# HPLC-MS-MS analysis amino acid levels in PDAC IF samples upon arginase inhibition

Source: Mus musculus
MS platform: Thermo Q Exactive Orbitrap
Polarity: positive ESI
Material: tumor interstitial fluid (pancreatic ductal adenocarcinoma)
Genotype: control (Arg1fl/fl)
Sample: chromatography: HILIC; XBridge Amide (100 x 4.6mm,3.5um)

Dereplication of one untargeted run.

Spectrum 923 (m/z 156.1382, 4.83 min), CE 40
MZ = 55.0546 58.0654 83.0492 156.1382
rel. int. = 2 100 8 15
Composition C9H18NO+; not identified further. Likely class: Piperidines. May be an in-source fragment. (p = 1.00).
Fragment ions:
  156.1382: C9H18NO+ (precursor)
  83.0492: C5H7O+ (C4H11N lost)
  58.0654: C3H8N+ (C6H10O lost)

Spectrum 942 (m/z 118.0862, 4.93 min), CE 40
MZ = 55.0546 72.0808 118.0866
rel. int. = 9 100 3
Composition C5H12NO2+; not identified further. Likely class: Carboxylic acids and derivatives. (p = 1.00).
Fragment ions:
  118.0866: C5H12NO2+ (precursor)
  72.0808: C4H10N+ (CH2O2 lost)
  55.0546: C4H7+ (CH5NO2 lost)

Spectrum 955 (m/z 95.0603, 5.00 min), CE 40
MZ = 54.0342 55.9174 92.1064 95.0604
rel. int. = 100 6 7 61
Composition C5H7N2+; not identified further. (p = 0.98).
Fragment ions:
  95.0604: C5H7N2+ (precursor)
  54.0342: C3H4N+ (C2H3N lost)

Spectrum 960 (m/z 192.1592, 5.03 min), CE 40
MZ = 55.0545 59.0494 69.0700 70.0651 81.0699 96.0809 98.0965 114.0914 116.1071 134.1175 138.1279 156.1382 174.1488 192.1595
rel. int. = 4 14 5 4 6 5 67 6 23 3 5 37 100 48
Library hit: Triisopropanolamine; C9H21NO3; [M+H]+; CC(O)CN(CC(C)O)CC(C)O.
Fragment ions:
  192.1595: C9H22NO3+ (precursor)
  174.1488: C9H20NO2+ (H2O lost)
  156.1382: C9H18NO+ (2 H2O lost)
  138.1279: C9H16N+ (3 H2O lost)
  116.1071: C6H14NO+ (C3H8O2 lost)
  114.0914: C6H12NO+ (C3H10O2 lost)
  98.0965: C6H12N+ (C3H10O3 lost)
  96.0809: C6H10N+ (C3H12O3 lost)
  81.0699: C6H9+
  59.0494: C3H7O+

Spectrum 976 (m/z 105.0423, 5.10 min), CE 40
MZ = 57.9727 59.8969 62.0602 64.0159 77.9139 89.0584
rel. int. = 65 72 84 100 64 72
Not annotated.

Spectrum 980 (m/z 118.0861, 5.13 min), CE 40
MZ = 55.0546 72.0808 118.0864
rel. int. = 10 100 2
Composition C5H12NO2+; not identified further. Likely class: Carboxylic acids and derivatives. (p = 1.00).
Fragment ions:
  118.0864: C5H12NO2+ (precursor)
  72.0808: C4H10N+ (CH2O2 lost)
  55.0546: C4H7+ (CH5NO2 lost)

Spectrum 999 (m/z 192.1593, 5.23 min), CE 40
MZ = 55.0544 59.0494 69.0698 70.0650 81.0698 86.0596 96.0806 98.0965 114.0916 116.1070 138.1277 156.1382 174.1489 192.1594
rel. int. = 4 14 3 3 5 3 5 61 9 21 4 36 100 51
C9H21NO3, seen as [M+H]+. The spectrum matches Triisopropanolamine, CC(O)CN(CC(C)O)CC(C)O (MSI level 2).
Fragment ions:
  192.1594: C9H22NO3+ (precursor)
  174.1489: C9H20NO2+ (H2O lost)
  156.1382: C9H18NO+ (2 H2O lost)
  138.1277: C9H16N+ (3 H2O lost)
  116.1070: C6H14NO+ (C3H8O2 lost)
  114.0916: C6H12NO+ (C3H10O2 lost)
  98.0965: C6H12N+ (C3H10O3 lost)
  96.0806: C6H10N+ (C3H12O3 lost)
  81.0698: C6H9+
  59.0494: C3H7O+

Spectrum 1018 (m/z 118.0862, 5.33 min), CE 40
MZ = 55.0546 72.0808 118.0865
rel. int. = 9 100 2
Composition C5H12NO2+; not identified further. Likely class: Carboxylic acids and derivatives. (p = 1.00).
Fragment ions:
  118.0865: C5H12NO2+ (precursor)
  72.0808: C4H10N+ (CH2O2 lost)
  55.0546: C4H7+ (CH5NO2 lost)

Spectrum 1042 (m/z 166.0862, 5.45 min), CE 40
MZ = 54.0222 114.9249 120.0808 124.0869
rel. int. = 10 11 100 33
Ion C9H12NO2+, likely [M+H]+ of C9H11NO2; structure open. (p = 0.91).
Fragment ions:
  120.0808: C8H10N+ (CH2O2 lost)
Ranked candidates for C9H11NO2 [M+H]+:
  Phenylalanine, NC(Cc1ccccc1)C(=O)O, p=27%
  not listed, p=73%

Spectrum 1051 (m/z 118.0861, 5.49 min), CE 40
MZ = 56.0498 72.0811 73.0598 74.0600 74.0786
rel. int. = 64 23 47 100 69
Composition C5H12NO2+; not identified further. (p = 1.00).
Fragment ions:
  74.0600: C3H8NO+ (C2H4O lost)
  72.0811: C4H10N+ (CH2O2 lost)
  56.0498: C3H6N+ (C2H6O2 lost)

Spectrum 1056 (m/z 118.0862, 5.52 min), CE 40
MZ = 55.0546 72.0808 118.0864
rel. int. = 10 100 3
Composition C5H12NO2+; not identified further. (p = 1.00).
Fragment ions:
  118.0864: C5H12NO2+ (precursor)
  72.0808: C4H10N+ (CH2O2 lost)
  55.0546: C4H7+ (CH5NO2 lost)

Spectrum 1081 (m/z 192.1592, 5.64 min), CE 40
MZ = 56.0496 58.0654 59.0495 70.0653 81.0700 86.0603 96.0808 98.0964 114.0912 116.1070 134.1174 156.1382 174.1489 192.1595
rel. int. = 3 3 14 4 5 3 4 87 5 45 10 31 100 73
Neutral formula C9H21NO3 ([M+H]+); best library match Triisopropanolamine, SMILES CC(O)CN(CC(C)O)CC(C)O.
Fragment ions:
  192.1595: C9H22NO3+ (precursor)
  174.1489: C9H20NO2+ (H2O lost)
  156.1382: C9H18NO+ (2 H2O lost)
  116.1070: C6H14NO+ (C3H8O2 lost)
  114.0912: C6H12NO+ (C3H10O2 lost)
  98.0964: C6H12N+ (C3H10O3 lost)
  96.0808: C6H10N+ (C3H12O3 lost)
  81.0700: C6H9+
  59.0495: C3H7O+
